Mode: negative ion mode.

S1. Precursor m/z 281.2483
x: 281.248 | height: 9999 | label: precursor
x: 59.014 | height: 490 | label: C2H3O2-
x: 263.238 | height: 100 | label: C18H31O- (H2O lost)
x: 70.892 | height: 70
x: 70.895 | height: 50
x: 71.014 | height: 50 | label: C3H3O2-
Identity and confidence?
C18H33O2-; most likely C18H34O2 as [M-H]-. No structure assigned. CE 27.5.

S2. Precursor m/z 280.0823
x: 88.040 | height: 9999 | label: C3H6NO2-
x: 132.030 | height: 9989 | label: C4H6NO4-
x: 280.083 | height: 2949 | label: precursor
x: 115.004 | height: 1760 | label: C4H3O4-
x: 71.014 | height: 900 | label: C3H3O2-
x: 165.055 | height: 670 | label: C9H9O3-
x: 114.020 | height: 610 | label: C4H4NO3-
x: 59.014 | height: 480 | label: C2H3O2-
x: 164.072 | height: 430 | label: C9H10NO2-
x: 236.074 | height: 340
x: 236.089 | height: 320
x: 109.017 | height: 300
x: 106.042 | height: 290
x: 244.062 | height: 290
x: 262.072 | height: 210
x: 96.960 | height: 200
x: 89.044 | height: 190
x: 133.034 | height: 190
x: 147.045 | height: 170
x: 165.001 | height: 150
x: 108.022 | height: 100
Annotation?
C13H14NO6-; most likely C13H15NO6 as [M-H]-. No structure assigned. Likely class: Carboxylic acids and derivatives. CE 27.5.
Candidates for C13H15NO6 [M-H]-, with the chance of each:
  2-[[2-(4-methoxyphenyl)acetyl]amino]butanedioic acid, COc1ccc(CC(=O)NC(CC(=O)O)C(=O)O)cc1: 48%
  none of these: 52%

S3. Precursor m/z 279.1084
x: 87.045 | height: 9999 | label: C4H7O2-
x: 279.108 | height: 4008 | label: precursor
x: 85.029 | height: 1510 | label: C4H5O2-
x: 129.019 | height: 1000 | label: C5H5O4-
x: 97.029 | height: 970 | label: C5H5O2-
x: 191.056 | height: 940 | label: C7H11O6- (C4H8O2 lost)
x: 71.014 | height: 600 | label: C3H3O2-
x: 72.993 | height: 550 | label: C2HO3-
x: 69.034 | height: 490 | label: C4H5O-
x: 99.009 | height: 460 | label: C4H3O3-
x: 87.009 | height: 430 | label: C3H3O3-
x: 155.071 | height: 400 | label: C8H11O3-
x: 115.040 | height: 340
x: 57.034 | height: 320
x: 141.019 | height: 320
x: 83.014 | height: 270
x: 59.014 | height: 250
x: 113.025 | height: 240
x: 159.030 | height: 220
x: 101.061 | height: 200
x: 127.077 | height: 200
x: 111.009 | height: 190
x: 68.998 | height: 160
x: 67.019 | height: 150
x: 229.072 | height: 150
x: 88.048 | height: 140
x: 96.960 | height: 140
x: 84.022 | height: 130
x: 129.056 | height: 120
What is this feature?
C11H19O8-; most likely C11H20O8 as [M-H]-. No structure assigned. CE 27.5.

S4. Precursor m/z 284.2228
x: 74.025 | height: 9999 | label: C2H4NO2-
x: 284.223 | height: 4880 | label: precursor
x: 240.233 | height: 440
x: 59.014 | height: 160
x: 84.046 | height: 140
x: 75.028 | height: 100
What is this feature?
Gly-C14:0, CCCCCCCCCCCCCC(=O)NCC(=O)O or a close isomer (C16H31NO3, [M-H]-). Likely class: Carboxylic acids and derivatives. CE 27.5.
Candidates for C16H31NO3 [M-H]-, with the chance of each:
  Gly-C14:0, CCCCCCCCCCCCCC(=O)NCC(=O)O: 97%
  none of these: 3%

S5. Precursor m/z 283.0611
x: 119.050 | height: 9999 | label: C8H7O-
x: 137.024 | height: 6557 | label: C7H5O3-
x: 283.061 | height: 2409 | label: precursor
x: 108.022 | height: 2380 | label: C6H4O2-•
x: 109.030 | height: 1420 | label: C6H5O2-
x: 93.034 | height: 660 | label: C6H5O-
x: 117.035 | height: 640 | label: C8H5O-
x: 59.014 | height: 540
x: 120.054 | height: 330
x: 145.029 | height: 310 | label: C9H5O2-
x: 268.036 | height: 310
x: 177.019 | height: 220 | label: C9H5O4-
x: 138.027 | height: 190
x: 201.025 | height: 180
x: 81.034 | height: 110 | label: C5H5O-
x: 95.014 | height: 110 | label: C5H3O2-
Identity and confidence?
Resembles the [M-H]- spectrum of 2,2',5'-Trihydroxychalcone (O=C(C=Cc1ccccc1O)c1cc(O)ccc1O, m/z 255.0663); the precursor differs by +CO. That gives C16H12O5 ([M-H]-). The link is tentative. CE 27.5.

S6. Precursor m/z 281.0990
x: 61.988 | height: 9999
x: 59.014 | height: 1310 | label: C2H3O2-
x: 58.996 | height: 470
x: 218.102 | height: 290
x: 96.960 | height: 270
x: 88.040 | height: 250
x: 134.047 | height: 240
x: 130.087 | height: 210
x: 74.991 | height: 200
x: 101.025 | height: 170
x: 71.014 | height: 140
x: 136.991 | height: 140
x: 85.030 | height: 130
x: 113.024 | height: 110
x: 221.067 | height: 110
x: 150.042 | height: 100
Best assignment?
The ion is C9H17N2O8-. CE 27.5.

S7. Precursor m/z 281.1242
x: 59.014 | height: 9999 | label: C2H3O2-
x: 61.988 | height: 1930
x: 164.072 | height: 1050
x: 135.045 | height: 680 | label: C8H7O2-
x: 71.014 | height: 450 | label: C3H3O2-
x: 96.960 | height: 430
x: 150.042 | height: 410
x: 113.024 | height: 370
x: 147.045 | height: 370
x: 221.102 | height: 350
x: 123.045 | height: 330
x: 127.051 | height: 300
x: 101.025 | height: 290
x: 243.062 | height: 290
x: 85.030 | height: 280
x: 134.048 | height: 220
x: 89.025 | height: 200
x: 111.020 | height: 190
x: 110.025 | height: 170
x: 72.009 | height: 150
x: 161.045 | height: 150
x: 263.104 | height: 150
x: 264.088 | height: 150
x: 87.009 | height: 140
x: 114.056 | height: 140
x: 167.046 | height: 140
x: 124.040 | height: 130
x: 133.016 | height: 130
x: 88.988 | height: 120
x: 221.067 | height: 110
x: 129.019 | height: 100
Best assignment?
The ion is C11H21O8-. CE 27.5.

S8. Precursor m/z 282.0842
x: 150.042 | height: 9999 | label: C5H4N5O-
x: 282.084 | height: 3039 | label: precursor
x: 133.016 | height: 2790
x: 108.020 | height: 940 | label: C4H2N3O-
x: 107.036 | height: 400 | label: C4H3N4-
x: 130.087 | height: 380
x: 126.031 | height: 370 | label: C4H4N3O2-
x: 151.046 | height: 270
x: 152.072 | height: 110
What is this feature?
Level 2: Guanosine | C10H13N5O5 | [M-H]- | N=c1nc(O)c2ncn(C3OC(CO)C(O)C3O)c2[nH]1. Belongs to Nucleosides, nucleotides, and analogues / Purine nucleosides. CE 27.5.

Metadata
Species named by the depositors: Bassia scoparia
Instrument: Q Exactive
Study: Reference metabolome of Bassia scoparia, several tissues, redundant spectra removed
